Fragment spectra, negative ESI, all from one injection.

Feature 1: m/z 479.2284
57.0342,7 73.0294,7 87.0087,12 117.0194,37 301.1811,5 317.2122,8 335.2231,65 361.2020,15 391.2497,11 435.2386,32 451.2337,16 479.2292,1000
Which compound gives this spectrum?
Composition C25H35O9-; not identified further. (p = 0.98).
Assigned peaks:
  57.0342 = C3H5O-
  73.0294 = C3H5O2-
  87.0087 = C3H3O3-
  117.0194 = C4H5O4-
  301.1811 = C19H25O3- (loss of C6H10O6)
  317.2122 = C20H29O3- (loss of C5H6O6)
  335.2231 = C20H31O4- (loss of C5H4O5)
  361.2020 = C21H29O5- (loss of C4H6O4)
  391.2497 = C23H35O5- (loss of C2O4)
  435.2386 = C24H35O7- (loss of CO2)
  451.2337 = C24H35O8- (loss of CO)
  479.2292 = precursor

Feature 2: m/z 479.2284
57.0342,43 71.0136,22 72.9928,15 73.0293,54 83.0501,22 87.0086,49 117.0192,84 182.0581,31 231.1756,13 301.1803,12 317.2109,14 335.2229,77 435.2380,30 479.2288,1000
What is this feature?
Best ion formula, uncertain: C25H35O9-. (p = 0.88).
Assigned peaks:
  57.0342 = C3H5O-
  71.0136 = C3H3O2-
  72.9928 = C2HO3-
  73.0293 = C3H5O2-
  83.0501 = C5H7O-
  87.0086 = C3H3O3-
  117.0192 = C4H5O4-
  182.0581 = C9H10O4-•
  231.1756 = C16H23O-
  301.1803 = C19H25O3- (loss of C6H10O6)
  335.2229 = C20H31O4- (loss of C5H4O5)
  435.2380 = C24H35O7- (loss of CO2)
  479.2288 = precursor

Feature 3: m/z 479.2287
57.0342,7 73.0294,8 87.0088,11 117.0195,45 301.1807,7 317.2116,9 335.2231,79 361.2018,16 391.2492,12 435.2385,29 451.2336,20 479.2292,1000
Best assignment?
Composition C25H35O9-; not identified further. (p = 0.98).
Assigned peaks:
  57.0342 = C3H5O-
  73.0294 = C3H5O2-
  87.0088 = C3H3O3-
  117.0195 = C4H5O4-
  301.1807 = C19H25O3- (loss of C6H10O6)
  317.2116 = C20H29O3- (loss of C5H6O6)
  335.2231 = C20H31O4- (loss of C5H4O5)
  361.2018 = C21H29O5- (loss of C4H6O4)
  391.2492 = C23H35O5- (loss of C2O4)
  435.2385 = C24H35O7- (loss of CO2)
  451.2336 = C24H35O8- (loss of CO)
  479.2292 = precursor

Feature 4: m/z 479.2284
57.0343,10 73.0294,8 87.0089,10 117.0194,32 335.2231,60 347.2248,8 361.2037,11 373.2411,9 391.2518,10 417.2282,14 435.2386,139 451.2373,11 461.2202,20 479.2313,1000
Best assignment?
Composition C25H35O9-; not identified further. (p = 0.98).
Assigned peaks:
  57.0343 = C3H5O-
  73.0294 = C3H5O2-
  87.0089 = C3H3O3-
  117.0194 = C4H5O4-
  335.2231 = C20H31O4- (loss of C5H4O5)
  417.2282 = C24H33O6- (loss of CH2O3)
  435.2386 = C24H35O7- (loss of CO2)
  479.2313 = precursor

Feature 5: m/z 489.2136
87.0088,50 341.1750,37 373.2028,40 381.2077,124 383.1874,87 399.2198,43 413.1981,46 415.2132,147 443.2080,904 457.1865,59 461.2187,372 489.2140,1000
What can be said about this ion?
Composition C26H33O9-; not identified further. (p = 0.93).
Assigned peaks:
  87.0088 = C3H3O3-
  341.1750 = C21H25O4- (loss of C5H8O5)
  373.2028 = C22H29O5- (loss of C4H4O4)
  381.2077 = C24H29O4- (loss of C2H4O5)
  383.1874 = C23H27O5- (loss of C3H6O4)
  413.1981 = C24H29O6- (loss of C2H4O3)
  415.2132 = C24H31O6- (loss of C2H2O3)
  443.2080 = C25H31O7- (loss of CH2O2)
  457.1865 = C25H29O8- (loss of CH4O)
  461.2187 = C25H33O8- (loss of CO)
  489.2140 = precursor

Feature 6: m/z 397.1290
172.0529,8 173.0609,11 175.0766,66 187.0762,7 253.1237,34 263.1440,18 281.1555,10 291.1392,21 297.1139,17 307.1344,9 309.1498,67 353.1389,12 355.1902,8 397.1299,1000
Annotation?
Composition C22H21O7-; not identified further. (p = 0.98).
Assigned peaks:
  172.0529 = C11H8O2-•
  173.0609 = C11H9O2-
  175.0766 = C11H11O2-
  187.0762 = C12H11O2-
  253.1237 = C17H17O2- (loss of C5H4O5)
  263.1440 = C19H19O- (loss of C3H2O6)
  281.1555 = C19H21O2- (loss of C3O5)
  291.1392 = C20H19O2- (loss of C2H2O5)
  297.1139 = C18H17O4- (loss of C4H4O3)
  307.1344 = C20H19O3- (loss of C2H2O4)
  309.1498 = C20H21O3- (loss of C2O4)
  353.1389 = C21H21O5- (loss of CO2)
  397.1299 = precursor

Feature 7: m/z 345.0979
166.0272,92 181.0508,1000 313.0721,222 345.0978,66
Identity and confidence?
Ion C18H17O7-, likely [M-H]- of C18H18O7; structure open. (p = 0.94).
Possible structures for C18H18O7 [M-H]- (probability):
  Monomethylsulochrin, COC(=O)c1cc(O)cc(OC)c1C(=O)c1c(O)cc(C)cc1OC 0.20
  none of these 0.80
Assigned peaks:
  181.0508 = C9H9O4- (loss of C9H8O3)
  313.0721 = C17H13O6- (loss of CH4O)
  345.0978 = precursor

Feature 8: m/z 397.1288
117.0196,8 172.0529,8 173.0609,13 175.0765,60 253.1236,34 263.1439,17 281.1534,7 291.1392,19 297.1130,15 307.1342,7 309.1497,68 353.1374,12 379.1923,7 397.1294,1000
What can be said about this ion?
Composition C22H21O7-; not identified further. (p = 0.98).
Assigned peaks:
  117.0196 = C4H5O4-
  172.0529 = C11H8O2-•
  173.0609 = C11H9O2-
  175.0765 = C11H11O2-
  253.1236 = C17H17O2- (loss of C5H4O5)
  263.1439 = C19H19O- (loss of C3H2O6)
  291.1392 = C20H19O2- (loss of C2H2O5)
  297.1130 = C18H17O4- (loss of C4H4O3)
  307.1342 = C20H19O3- (loss of C2H2O4)
  309.1497 = C20H21O3- (loss of C2O4)
  397.1294 = precursor
